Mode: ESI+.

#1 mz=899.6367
{"peaks": [[432.3103,100.0,"C26H42NO4+"],[414.2990,71.1,"C26H40NO3+"],[450.3204,38.8,"C26H44NO5+"],[433.3122,12.8],[415.3028,7.2],[899.6323,6.5,"C52H87N2O10+ precursor"],[451.3230,5.2]]}
What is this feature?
Ion formula C52H87N2O10+; adduct and structure open. Likely class: Steroids and steroid derivatives.

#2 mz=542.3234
{"peaks": [[184.0724,100.0,"C5H15NO4P+"],[542.3220,53.1,"C28H49NO7P+ precursor"],[104.1069,42.8,"C5H14NO+"],[86.0592,10.0,"C4H8NO+"],[86.0955,5.6,"C5H12N+"],[524.3084,5.0],[185.0789,2.6],[229.1414,2.4],[124.9982,2.1]]}
Which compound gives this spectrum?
Lipid: LPC 20:5 (C28H48NO7P, [M+H]+).

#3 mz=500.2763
{"peaks": [[359.2565,100.0,"C23H35O3+"],[267.2097,39.0,"C20H27+"],[161.1315,32.7,"C12H17+"],[44.0499,25.3,"C2H6N+"],[109.1012,22.9,"C8H13+"],[243.2108,20.8,"C18H27+"],[201.1629,20.7,"C15H21+"],[131.0864,18.9],[129.0548,17.2,"C6H9O3+"],[147.1158,16.9,"C11H15+"],[271.2392,14.9],[121.1001,14.8,"C9H13+"],[119.0839,14.7],[81.0692,13.6,"C6H9+"],[285.2247,13.2],[105.0687,13.1,"C8H9+"],[169.0992,12.9,"C6H18O3P+"],[43.0542,11.9,"C3H7+"],[149.1299,11.5],[135.1148,11.2],[57.0703,11.2,"C4H9+"],[67.0541,9.8,"C5H7+"],[142.9359,9.5],[241.1918,8.4],[117.0690,8.4,"C9H9+"],[151.1448,8.0],[177.1654,8.0],[215.1393,7.9],[132.0869,7.7],[215.1744,7.5],[93.0694,7.5,"C7H9+"],[126.0642,7.3],[328.2595,7.3],[111.1159,7.2,"C8H15+"],[57.0346,7.1],[141.0696,7.0,"C11H9+"]]}
Annotation?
Fragments are those of a lysophosphatidylethanolamine. Mass fits LPE 20:5, C25H42NO7P, as [M+H]+. The chain is known only by its carbons and double bonds.

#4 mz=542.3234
{"peaks": [[104.1074,100.0,"C5H14NO+"],[184.0733,75.3,"C5H15NO4P+"],[542.3222,70.4,"C28H49NO7P+ precursor"],[86.0604,14.6,"C4H8NO+"],[86.0959,12.4,"C5H12N+"],[524.3112,11.6,"C28H47NO6P+ (loss of H2O)"],[359.2538,4.4],[45.0341,3.4],[89.0600,3.3],[125.0012,3.0],[60.0815,3.0],[257.2203,2.9],[315.1229,2.7],[124.0789,2.7],[366.2926,2.7],[171.1182,2.5],[293.1742,2.5],[136.0829,2.4],[525.3149,2.3],[295.1072,2.2],[184.0234,2.1],[285.2152,2.1],[367.2763,2.1],[346.1680,2.1],[525.1930,2.1],[142.0733,2.0],[329.2370,2.0]]}
Annotation?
Fragments are those of a lysophosphatidylcholine. Mass fits LPC 20:5, C28H48NO7P, as [M+H]+.

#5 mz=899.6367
{"peaks": [[450.3189,100.0,"C26H44NO5+"],[414.2991,39.5,"C26H40NO3+"],[432.3086,34.8,"C26H42NO4+"],[451.3228,13.6],[433.3117,5.2],[899.6348,3.9,"C52H87N2O10+ precursor"],[415.3012,3.5],[339.2666,3.3]]}
Which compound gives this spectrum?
Ion formula C52H87N2O10+; adduct and structure open. Likely class: Steroids and steroid derivatives.

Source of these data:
Organism or sample type: Homo sapiens
Instrument: 6545 Q-TOF LC/MS
Data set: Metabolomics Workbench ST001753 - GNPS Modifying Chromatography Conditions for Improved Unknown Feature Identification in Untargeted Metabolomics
